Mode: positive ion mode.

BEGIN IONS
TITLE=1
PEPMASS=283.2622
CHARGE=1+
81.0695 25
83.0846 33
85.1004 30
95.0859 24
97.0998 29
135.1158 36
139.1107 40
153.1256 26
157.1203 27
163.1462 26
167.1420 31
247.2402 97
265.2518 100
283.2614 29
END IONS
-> Composition C18H35O2+; not identified further. RT = 461 s.
Peak formulas, by exact mass: 81.0695: C6H9+; 83.0846: C6H11+; 85.1004: C6H13+; 95.0859: C7H11+; 97.0998: C7H13+; 135.1158: C10H15+; 139.1107: C9H15O+; 153.1256: C10H17O+; 157.1203: C9H17O2+; 167.1420: C11H19O+; 247.2402: C18H31+; 265.2518: C18H33O+; 283.2614: C18H35O2+ precursor

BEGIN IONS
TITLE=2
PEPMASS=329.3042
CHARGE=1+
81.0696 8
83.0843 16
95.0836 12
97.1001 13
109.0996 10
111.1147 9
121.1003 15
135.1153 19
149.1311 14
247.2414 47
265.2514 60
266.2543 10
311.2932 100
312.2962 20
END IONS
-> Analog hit: MG 18:1 | [M+H]+ | delta -27.9949 | -CO. Likely C20H40O3, observed as [M+H]+. The link is tentative. RT = 455 s.
Peak formulas, by exact mass: 81.0696: C6H9+; 83.0843: C6H11+; 95.0836: C7H11+; 97.1001: C7H13+; 109.0996: C8H13+; 111.1147: C8H15+; 121.1003: C9H13+; 135.1153: C10H15+; 149.1311: C11H17+; 247.2414: C18H31+; 265.2514: C18H33O+; 311.2932: C20H39O2+

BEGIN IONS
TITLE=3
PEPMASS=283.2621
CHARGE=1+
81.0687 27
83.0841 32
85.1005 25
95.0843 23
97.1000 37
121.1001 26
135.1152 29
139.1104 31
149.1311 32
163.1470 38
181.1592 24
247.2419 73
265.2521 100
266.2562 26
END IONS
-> Composition C18H35O2+; not identified further. RT = 461 s.
Peak formulas, by exact mass: 81.0687: C6H9+; 83.0841: C6H11+; 85.1005: C6H13+; 95.0843: C7H11+; 97.1000: C7H13+; 121.1001: C9H13+; 135.1152: C10H15+; 139.1104: C9H15O+; 149.1311: C11H17+; 247.2419: C18H31+; 265.2521: C18H33O+

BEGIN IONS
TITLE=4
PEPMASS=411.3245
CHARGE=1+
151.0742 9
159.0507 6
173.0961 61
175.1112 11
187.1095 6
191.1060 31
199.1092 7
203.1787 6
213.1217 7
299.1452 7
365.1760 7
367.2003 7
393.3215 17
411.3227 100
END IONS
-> Composition C28H43O2+; not identified further. RT = 460 s.
Candidates, with the chance of each: Ergosterol peroxide, CC(C)C(C)C=CC(C)C1CCC2C1(C)CCC1C23C=CC2(CC(O)CCC12C)OO3 as [M+H-H2O]+ (0.30); (6alpha,22E)-6-Hydroxy-4,7,22-ergostatrien-3-one, CC(C)C(C)C=CC(C)C1CCC2C3=CC(O)C4=CC(=O)CCC4(C)C3CCC21C as [M+H]+ (0.06); none of these (0.64)
Peak formulas, by exact mass: 151.0742: C9H11O2+; 173.0961: C12H13O+; 175.1112: C12H15O+; 187.1095: C13H15O+; 191.1060: C12H15O2+; 199.1092: C14H15O+; 203.1787: C15H23+; 411.3227: C28H43O2+ precursor

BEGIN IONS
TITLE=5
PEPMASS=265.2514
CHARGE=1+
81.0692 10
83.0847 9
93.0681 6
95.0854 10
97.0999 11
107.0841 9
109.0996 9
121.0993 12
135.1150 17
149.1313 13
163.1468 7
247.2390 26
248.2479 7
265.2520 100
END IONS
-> Composition C18H33O+; not identified further. RT = 456 s.
Peak formulas, by exact mass: 81.0692: C6H9+; 83.0847: C6H11+; 93.0681: C7H9+; 95.0854: C7H11+; 97.0999: C7H13+; 107.0841: C8H11+; 109.0996: C8H13+; 121.0993: C9H13+; 135.1150: C10H15+; 149.1313: C11H17+; 163.1468: C12H19+; 247.2390: C18H31+; 265.2520: C18H33O+ precursor

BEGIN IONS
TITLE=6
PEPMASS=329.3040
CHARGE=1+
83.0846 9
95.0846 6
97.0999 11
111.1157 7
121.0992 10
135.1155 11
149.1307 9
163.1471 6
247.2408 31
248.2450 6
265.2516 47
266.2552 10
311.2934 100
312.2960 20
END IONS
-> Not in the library, but it fragments like Methyl 12-hydroxyoctadecanoate (CCCCCCC(O)CCCCCCCCCCC(=O)OC) offset by +14.0157 = +CH2. That gives C20H40O3 ([M+H]+). Suggests one more CH2 (methylated form or homolog). The link is tentative. RT = 456 s.
Peak formulas, by exact mass: 83.0846: C6H11+; 95.0846: C7H11+; 97.0999: C7H13+; 111.1157: C8H15+; 121.0992: C9H13+; 135.1155: C10H15+; 149.1307: C11H17+; 163.1471: C12H19+; 247.2408: C18H31+; 265.2516: C18H33O+; 311.2934: C20H39O2+

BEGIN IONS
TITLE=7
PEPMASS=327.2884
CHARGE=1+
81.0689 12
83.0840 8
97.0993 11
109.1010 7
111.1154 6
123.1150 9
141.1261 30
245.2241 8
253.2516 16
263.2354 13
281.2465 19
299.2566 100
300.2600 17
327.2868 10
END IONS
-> Ion C20H39O3+, likely [M+H]+ of C20H38O3; structure open. Class: Fatty Acyls. RT = 464 s.
Candidates for C20H38O3 [M+H]+, with the chance of each: ethyl 10-oxooctadecanoate, CCCCCCCCC(=O)CCCCCCCCC(=O)OCC (0.25); none of these (0.75)
Peak formulas, by exact mass: 81.0689: C6H9+; 83.0840: C6H11+; 97.0993: C7H13+; 109.1010: C8H13+; 111.1154: C8H15+; 123.1150: C9H15+; 141.1261: C9H17O+; 245.2241: C18H29+; 253.2516: C17H33O+; 263.2354: C18H31O+; 281.2465: C18H33O2+; 299.2566: C18H35O3+; 327.2868: C20H39O3+ precursor

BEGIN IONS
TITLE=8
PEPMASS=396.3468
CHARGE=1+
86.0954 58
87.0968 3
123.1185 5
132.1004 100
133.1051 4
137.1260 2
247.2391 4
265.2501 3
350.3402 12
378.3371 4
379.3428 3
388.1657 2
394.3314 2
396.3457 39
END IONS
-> C24H45NO3, [M+H]+: FA 18:1 amide of leucine or an isomer (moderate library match). Double-bond position and branching are not determined. RT = 458 s.
Peak formulas, by exact mass: 86.0954: C5H12N+; 132.1004: C6H14NO2+; 350.3402: C23H44NO+; 396.3457: C24H46NO3+ precursor

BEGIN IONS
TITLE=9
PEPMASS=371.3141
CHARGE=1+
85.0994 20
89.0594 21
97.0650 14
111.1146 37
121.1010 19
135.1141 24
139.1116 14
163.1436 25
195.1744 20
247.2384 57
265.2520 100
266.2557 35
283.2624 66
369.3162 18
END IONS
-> Ion C22H43O4+, likely [M+H]+ of C22H42O4; structure open. RT = 468 s.
Candidates for C22H42O4 [M+H]+, with the chance of each: 12-butanoyloxyoctadecanoic acid, CCCCCCC(CCCCCCCCCCC(=O)O)OC(=O)CCC (0.08); 9-butanoyloxyoctadecanoic acid, CCCCCCCCCC(CCCCCCCC(=O)O)OC(=O)CCC (0.06); none of these (0.86)
Peak formulas, by exact mass: 85.0994: C6H13+; 97.0650: C6H9O+; 121.1010: C9H13+; 139.1116: C9H15O+; 265.2520: C18H33O+; 283.2624: C18H35O2+

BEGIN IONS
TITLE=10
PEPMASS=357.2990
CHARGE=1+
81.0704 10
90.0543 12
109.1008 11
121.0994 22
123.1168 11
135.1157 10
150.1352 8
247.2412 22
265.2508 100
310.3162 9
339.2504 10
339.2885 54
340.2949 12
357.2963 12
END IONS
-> Ion C21H41O4+, likely [M+H]+ of C21H40O4; structure open. RT = 432 s.
Peak formulas, by exact mass: 81.0704: C6H9+; 109.1008: C8H13+; 121.0994: C9H13+; 123.1168: C9H15+; 135.1157: C10H15+; 247.2412: C18H31+; 265.2508: C18H33O+; 339.2885: C21H39O3+; 357.2963: C21H41O4+ precursor

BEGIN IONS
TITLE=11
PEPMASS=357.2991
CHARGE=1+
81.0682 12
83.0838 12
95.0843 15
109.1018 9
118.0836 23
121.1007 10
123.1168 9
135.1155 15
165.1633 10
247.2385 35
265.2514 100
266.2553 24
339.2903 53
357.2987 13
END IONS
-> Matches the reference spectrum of MG 18:1: C21H40O4, ion [M+H]+. Belongs to monoacylglycerol. RT = 439 s.
Peak formulas, by exact mass: 81.0682: C6H9+; 83.0838: C6H11+; 95.0843: C7H11+; 121.1007: C9H13+; 123.1168: C9H15+; 135.1155: C10H15+; 165.1633: C12H21+; 247.2385: C18H31+; 265.2514: C18H33O+; 357.2987: C21H41O4+ precursor

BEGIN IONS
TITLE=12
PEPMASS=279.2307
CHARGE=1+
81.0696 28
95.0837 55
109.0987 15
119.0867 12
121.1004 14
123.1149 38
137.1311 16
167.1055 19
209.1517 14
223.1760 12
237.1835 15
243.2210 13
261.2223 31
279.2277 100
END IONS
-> Composition C18H31O2+; not identified further. RT = 415 s.
Peak formulas, by exact mass: 81.0696: C6H9+; 95.0837: C7H11+; 121.1004: C9H13+; 123.1149: C9H15+; 137.1311: C10H17+; 167.1055: C10H15O2+; 209.1517: C13H21O2+; 237.1835: C15H25O2+; 279.2277: C18H31O2+ precursor

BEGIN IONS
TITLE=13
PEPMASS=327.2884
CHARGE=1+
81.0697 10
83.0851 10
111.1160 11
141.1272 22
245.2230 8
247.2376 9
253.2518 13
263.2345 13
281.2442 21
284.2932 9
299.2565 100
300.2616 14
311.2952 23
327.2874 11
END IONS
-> Ion C20H39O3+, likely [M+H]+ of C20H38O3; structure open. RT = 463 s.
Candidates for C20H38O3 [M+H]+, with the chance of each: ethyl 10-oxooctadecanoate, CCCCCCCCC(=O)CCCCCCCCC(=O)OCC (0.25); none of these (0.75)
Peak formulas, by exact mass: 81.0697: C6H9+; 83.0851: C6H11+; 111.1160: C8H15+; 141.1272: C9H17O+; 245.2230: C18H29+; 253.2518: C17H33O+; 263.2345: C18H31O+; 281.2442: C18H33O2+; 299.2565: C18H35O3+; 327.2874: C20H39O3+ precursor

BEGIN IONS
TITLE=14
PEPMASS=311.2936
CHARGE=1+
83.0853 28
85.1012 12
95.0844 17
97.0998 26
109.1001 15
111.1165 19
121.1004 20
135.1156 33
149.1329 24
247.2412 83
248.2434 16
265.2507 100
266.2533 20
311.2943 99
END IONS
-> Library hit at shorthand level: FA 18:1 ethyl ester | C20H38O2 | [M+H]+. RT = 455 s.
Peak formulas, by exact mass: 83.0853: C6H11+; 85.1012: C6H13+; 95.0844: C7H11+; 97.0998: C7H13+; 109.1001: C8H13+; 111.1165: C8H15+; 121.1004: C9H13+; 135.1156: C10H15+; 247.2412: C18H31+; 265.2507: C18H33O+; 311.2943: C20H39O2+ precursor

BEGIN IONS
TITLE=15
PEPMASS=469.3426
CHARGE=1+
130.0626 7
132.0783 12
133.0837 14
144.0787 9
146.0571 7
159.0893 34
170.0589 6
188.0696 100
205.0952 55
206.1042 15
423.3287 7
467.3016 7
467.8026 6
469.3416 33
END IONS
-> Ion C29H45N2O3+, likely [M+H]+ of C29H44N2O3; structure open. Class: Carboxylic acids and derivatives. RT = 444 s.
Peak formulas, by exact mass: 144.0787: C10H10N+; 159.0893: C10H11N2+; 170.0589: C11H8NO+; 188.0696: C11H10NO2+; 205.0952: C11H13N2O2+; 469.3416: C29H45N2O3+ precursor

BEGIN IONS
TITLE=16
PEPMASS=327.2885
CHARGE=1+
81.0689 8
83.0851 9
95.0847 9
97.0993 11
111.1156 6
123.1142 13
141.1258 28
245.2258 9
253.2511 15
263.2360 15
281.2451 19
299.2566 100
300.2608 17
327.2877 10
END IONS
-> Ion C20H39O3+, likely [M+H]+ of C20H38O3; structure open. RT = 465 s.
Candidates for C20H38O3 [M+H]+, with the chance of each: ethyl 10-oxooctadecanoate, CCCCCCCCC(=O)CCCCCCCCC(=O)OCC (0.25); none of these (0.75)
Peak formulas, by exact mass: 81.0689: C6H9+; 83.0851: C6H11+; 95.0847: C7H11+; 97.0993: C7H13+; 111.1156: C8H15+; 141.1258: C9H17O+; 245.2258: C18H29+; 253.2511: C17H33O+; 263.2360: C18H31O+; 281.2451: C18H33O2+; 299.2566: C18H35O3+; 327.2877: C20H39O3+ precursor

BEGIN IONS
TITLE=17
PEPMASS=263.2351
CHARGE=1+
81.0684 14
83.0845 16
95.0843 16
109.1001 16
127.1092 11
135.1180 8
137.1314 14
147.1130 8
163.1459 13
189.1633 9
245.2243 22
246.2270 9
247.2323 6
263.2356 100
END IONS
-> Composition C18H31O+; not identified further. RT = 438 s.
Peak formulas, by exact mass: 81.0684: C6H9+; 83.0845: C6H11+; 95.0843: C7H11+; 109.1001: C8H13+; 137.1314: C10H17+; 163.1459: C12H19+; 189.1633: C14H21+; 245.2243: C18H29+; 263.2356: C18H31O+ precursor

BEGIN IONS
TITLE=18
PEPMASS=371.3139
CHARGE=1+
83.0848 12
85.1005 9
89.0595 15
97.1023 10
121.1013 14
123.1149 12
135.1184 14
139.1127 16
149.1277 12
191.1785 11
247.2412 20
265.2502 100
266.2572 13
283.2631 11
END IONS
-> Ion C22H43O4+, likely [M+H]+ of C22H42O4; structure open. Class: Fatty Acyls. RT = 467 s.
Candidates for C22H42O4 [M+H]+, with the chance of each: 12-butanoyloxyoctadecanoic acid, CCCCCCC(CCCCCCCCCCC(=O)O)OC(=O)CCC (0.08); 9-butanoyloxyoctadecanoic acid, CCCCCCCCCC(CCCCCCCC(=O)O)OC(=O)CCC (0.06); none of these (0.86)
Peak formulas, by exact mass: 83.0848: C6H11+; 85.1005: C6H13+; 121.1013: C9H13+; 123.1149: C9H15+; 191.1785: C14H23+; 265.2502: C18H33O+; 283.2631: C18H35O2+

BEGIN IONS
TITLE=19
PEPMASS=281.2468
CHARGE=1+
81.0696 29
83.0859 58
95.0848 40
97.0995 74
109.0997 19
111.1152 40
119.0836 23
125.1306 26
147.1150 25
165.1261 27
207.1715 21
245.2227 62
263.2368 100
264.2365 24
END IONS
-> Ion C18H33O2+, likely [M+H]+ of C18H32O2; structure open. RT = 439 s.
Peak formulas, by exact mass: 81.0696: C6H9+; 83.0859: C6H11+; 95.0848: C7H11+; 97.0995: C7H13+; 109.0997: C8H13+; 111.1152: C8H15+; 119.0836: C9H11+; 125.1306: C9H17+; 147.1150: C11H15+; 165.1261: C11H17O+; 207.1715: C14H23O+; 245.2227: C18H29+; 263.2368: C18H31O+

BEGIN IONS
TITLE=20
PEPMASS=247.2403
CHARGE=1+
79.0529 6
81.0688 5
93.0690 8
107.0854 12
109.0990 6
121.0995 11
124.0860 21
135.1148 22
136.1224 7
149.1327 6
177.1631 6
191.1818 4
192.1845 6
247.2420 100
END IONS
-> Composition C18H31+; not identified further. RT = 459 s.
Peak formulas, by exact mass: 79.0529: C6H7+; 81.0688: C6H9+; 93.0690: C7H9+; 107.0854: C8H11+; 121.0995: C9H13+; 135.1148: C10H15+; 177.1631: C13H21+; 247.2420: C18H31+ precursor

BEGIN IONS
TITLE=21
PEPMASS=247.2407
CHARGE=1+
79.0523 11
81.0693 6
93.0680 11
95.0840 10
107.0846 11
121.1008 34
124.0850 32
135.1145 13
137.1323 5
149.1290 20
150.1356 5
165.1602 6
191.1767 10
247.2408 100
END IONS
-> Composition C18H31+; not identified further. RT = 457 s.
Candidates, with the chance of each: octadeca-7,9,12-trien-6-ol, CCCCCC=CCC=CC=CC(O)CCCCC as [M+H-H2O]+ (0.16); octadeca-9,12,15-trien-8-ol, CCC=CCC=CCC=CC(O)CCCCCCC as [M+H-H2O]+ (0.08); octadeca-3,6,9,12-tetraene, CCC=CCC=CCC=CCC=CCCCCC as [M+H]+ (0.06); none of these (0.70)
Peak formulas, by exact mass: 79.0523: C6H7+; 81.0693: C6H9+; 93.0680: C7H9+; 95.0840: C7H11+; 107.0846: C8H11+; 121.1008: C9H13+; 135.1145: C10H15+; 137.1323: C10H17+; 191.1767: C14H23+; 247.2408: C18H31+ precursor

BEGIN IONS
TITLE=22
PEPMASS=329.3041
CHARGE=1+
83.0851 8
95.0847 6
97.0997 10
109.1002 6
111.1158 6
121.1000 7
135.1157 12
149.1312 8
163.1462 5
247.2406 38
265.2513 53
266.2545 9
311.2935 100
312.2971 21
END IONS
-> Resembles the [M+H]+ spectrum of Methyl 12-hydroxyoctadecanoate (CCCCCCC(O)CCCCCCCCCCC(=O)OC, m/z 315.2894); the precursor differs by +CH2. That gives C20H40O3 ([M+H]+). Likely change: one more CH2 (methylated form or homolog). The scaffold is a hypothesis. RT = 457 s.
Peak formulas, by exact mass: 83.0851: C6H11+; 95.0847: C7H11+; 97.0997: C7H13+; 109.1002: C8H13+; 111.1158: C8H15+; 121.1000: C9H13+; 135.1157: C10H15+; 149.1312: C11H17+; 163.1462: C12H19+; 247.2406: C18H31+; 265.2513: C18H33O+; 311.2935: C20H39O2+

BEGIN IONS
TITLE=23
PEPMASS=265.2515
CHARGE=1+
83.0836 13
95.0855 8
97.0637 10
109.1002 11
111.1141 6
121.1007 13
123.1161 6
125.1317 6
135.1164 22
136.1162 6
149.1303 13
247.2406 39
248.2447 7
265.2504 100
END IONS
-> Composition C18H33O+; not identified further. RT = 457 s.
Peak formulas, by exact mass: 83.0836: C6H11+; 95.0855: C7H11+; 97.0637: C6H9O+; 109.1002: C8H13+; 121.1007: C9H13+; 123.1161: C9H15+; 125.1317: C9H17+; 135.1164: C10H15+; 149.1303: C11H17+; 247.2406: C18H31+; 265.2504: C18H33O+ precursor

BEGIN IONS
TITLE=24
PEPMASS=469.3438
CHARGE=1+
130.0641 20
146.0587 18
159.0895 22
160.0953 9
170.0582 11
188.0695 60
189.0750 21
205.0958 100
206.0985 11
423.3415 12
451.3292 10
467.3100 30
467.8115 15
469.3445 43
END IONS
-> C29H44N2O3, [M+H]+: FA 18:1 amide of tryptophan or an isomer (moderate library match). RT = 444 s.
Peak formulas, by exact mass: 130.0641: C9H8N+; 146.0587: C9H8NO+; 159.0895: C10H11N2+; 170.0582: C11H8NO+; 188.0695: C11H10NO2+; 205.0958: C11H13N2O2+

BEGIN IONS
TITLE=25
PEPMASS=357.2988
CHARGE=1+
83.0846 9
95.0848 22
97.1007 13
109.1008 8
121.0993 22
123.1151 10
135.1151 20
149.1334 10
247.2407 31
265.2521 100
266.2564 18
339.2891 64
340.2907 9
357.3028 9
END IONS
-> Lipid MG 18:1 (C21H40O4, [M+H]+), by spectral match. RT = 438 s.
Peak formulas, by exact mass: 83.0846: C6H11+; 95.0848: C7H11+; 97.1007: C7H13+; 109.1008: C8H13+; 121.0993: C9H13+; 123.1151: C9H15+; 135.1151: C10H15+; 247.2407: C18H31+; 265.2521: C18H33O+; 339.2891: C21H39O3+

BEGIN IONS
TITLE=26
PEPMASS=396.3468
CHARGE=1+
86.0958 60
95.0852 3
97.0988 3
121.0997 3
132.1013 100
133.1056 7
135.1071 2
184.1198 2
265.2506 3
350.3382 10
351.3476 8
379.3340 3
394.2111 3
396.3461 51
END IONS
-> FA 18:1 amide of leucine, C24H45NO3, [M+H]+ (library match). Class: N-acyl amide. RT = 457 s.
Peak formulas, by exact mass: 86.0958: C5H12N+; 95.0852: C7H11+; 121.0997: C9H13+; 132.1013: C6H14NO2+; 265.2506: C18H33O+; 350.3382: C23H44NO+; 396.3461: C24H46NO3+ precursor

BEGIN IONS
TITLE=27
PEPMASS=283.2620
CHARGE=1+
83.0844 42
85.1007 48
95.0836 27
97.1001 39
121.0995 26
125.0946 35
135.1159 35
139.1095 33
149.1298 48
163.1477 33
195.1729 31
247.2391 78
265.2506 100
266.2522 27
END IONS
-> Composition C18H35O2+; not identified further. RT = 462 s.
Peak formulas, by exact mass: 83.0844: C6H11+; 85.1007: C6H13+; 95.0836: C7H11+; 97.1001: C7H13+; 121.0995: C9H13+; 125.0946: C8H13O+; 135.1159: C10H15+; 139.1095: C9H15O+; 195.1729: C13H23O+; 247.2391: C18H31+; 265.2506: C18H33O+

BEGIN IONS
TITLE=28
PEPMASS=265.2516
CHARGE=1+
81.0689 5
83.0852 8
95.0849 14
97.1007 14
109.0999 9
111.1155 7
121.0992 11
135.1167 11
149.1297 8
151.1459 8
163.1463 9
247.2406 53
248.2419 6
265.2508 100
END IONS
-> Composition C18H33O+; not identified further. Class: Fatty Acyls. RT = 458 s.
Peak formulas, by exact mass: 81.0689: C6H9+; 83.0852: C6H11+; 95.0849: C7H11+; 97.1007: C7H13+; 109.0999: C8H13+; 111.1155: C8H15+; 121.0992: C9H13+; 135.1167: C10H15+; 151.1459: C11H19+; 163.1463: C12H19+; 247.2406: C18H31+; 265.2508: C18H33O+ precursor

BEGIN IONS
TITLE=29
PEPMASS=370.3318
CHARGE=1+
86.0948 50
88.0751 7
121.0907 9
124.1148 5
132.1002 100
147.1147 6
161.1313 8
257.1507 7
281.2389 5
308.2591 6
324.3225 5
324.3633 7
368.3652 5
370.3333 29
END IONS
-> Ion C22H44NO3+, likely [M+H]+ of C22H43NO3; structure open. RT = 450 s.
Candidates for C22H43NO3 [M+H]+, with the chance of each: Leu-C16:0, CCCCCCCCCCCCCCCC(=O)NC(CC(C)C)C(=O)O (0.30); N-Palmitoyl isoleucine, CCCCCCCCCCCCCCCC(=O)NC(C(=O)O)C(C)CC (0.09); none of these (0.61)
Peak formulas, by exact mass: 86.0948: C5H12N+; 88.0751: C4H10NO+; 132.1002: C6H14NO2+; 147.1147: C11H15+; 161.1313: C12H17+; 324.3225: C21H42NO+

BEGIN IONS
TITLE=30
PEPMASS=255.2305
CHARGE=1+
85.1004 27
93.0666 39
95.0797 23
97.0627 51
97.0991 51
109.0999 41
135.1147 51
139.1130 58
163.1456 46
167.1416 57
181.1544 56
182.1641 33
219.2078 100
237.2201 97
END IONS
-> Composition C16H31O2+; not identified further. RT = 425 s.
Peak formulas, by exact mass: 85.1004: C6H13+; 97.0991: C7H13+; 109.0999: C8H13+; 135.1147: C10H15+; 167.1416: C11H19O+; 219.2078: C16H27+; 237.2201: C16H29O+

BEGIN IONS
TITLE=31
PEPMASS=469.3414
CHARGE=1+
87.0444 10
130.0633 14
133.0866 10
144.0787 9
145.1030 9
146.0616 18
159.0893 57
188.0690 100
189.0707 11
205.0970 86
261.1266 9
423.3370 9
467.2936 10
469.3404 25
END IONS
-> Ion C29H45N2O3+, likely [M+H]+ of C29H44N2O3; structure open. Class: Carboxylic acids and derivatives. RT = 442 s.
Peak formulas, by exact mass: 87.0444: C4H7O2+; 130.0633: C9H8N+; 144.0787: C10H10N+; 159.0893: C10H11N2+; 188.0690: C11H10NO2+; 205.0970: C11H13N2O2+; 423.3370: C28H43N2O+; 469.3404: C29H45N2O3+ precursor

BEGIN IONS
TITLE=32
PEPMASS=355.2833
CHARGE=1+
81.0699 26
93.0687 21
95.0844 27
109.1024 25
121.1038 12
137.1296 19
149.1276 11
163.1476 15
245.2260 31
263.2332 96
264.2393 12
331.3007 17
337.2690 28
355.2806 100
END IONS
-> Level 3: C21H38O4 | [M+H]+ | MG 18:2 or isomer. The chain is known only by its carbons and double bonds. RT = 407 s.
Peak formulas, by exact mass: 81.0699: C6H9+; 93.0687: C7H9+; 95.0844: C7H11+; 163.1476: C12H19+; 245.2260: C18H29+; 263.2332: C18H31O+; 337.2690: C21H37O3+; 355.2806: C21H39O4+ precursor

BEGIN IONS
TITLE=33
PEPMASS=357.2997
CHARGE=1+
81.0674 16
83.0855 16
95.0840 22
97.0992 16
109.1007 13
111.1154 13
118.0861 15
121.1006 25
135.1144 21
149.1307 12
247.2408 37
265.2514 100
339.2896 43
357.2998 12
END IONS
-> Lipid MG 18:1 (C21H40O4, [M+H]+), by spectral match. Double-bond position and branching are not determined. Class: monoacylglycerol. RT = 438 s.
Peak formulas, by exact mass: 83.0855: C6H11+; 95.0840: C7H11+; 97.0992: C7H13+; 109.1007: C8H13+; 111.1154: C8H15+; 121.1006: C9H13+; 149.1307: C11H17+; 247.2408: C18H31+; 265.2514: C18H33O+; 357.2998: C21H41O4+ precursor

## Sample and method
Organism or sample type: Homo sapiens
Acquired on: maXis impact HD
Method: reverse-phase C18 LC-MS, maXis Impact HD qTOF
Material: stool (fecal swab)
Extract: 90% ethanol-water
Project: American Gut Phase 1 - Metabolomics
Keywords: human, stool, fecal, metabolome
Repository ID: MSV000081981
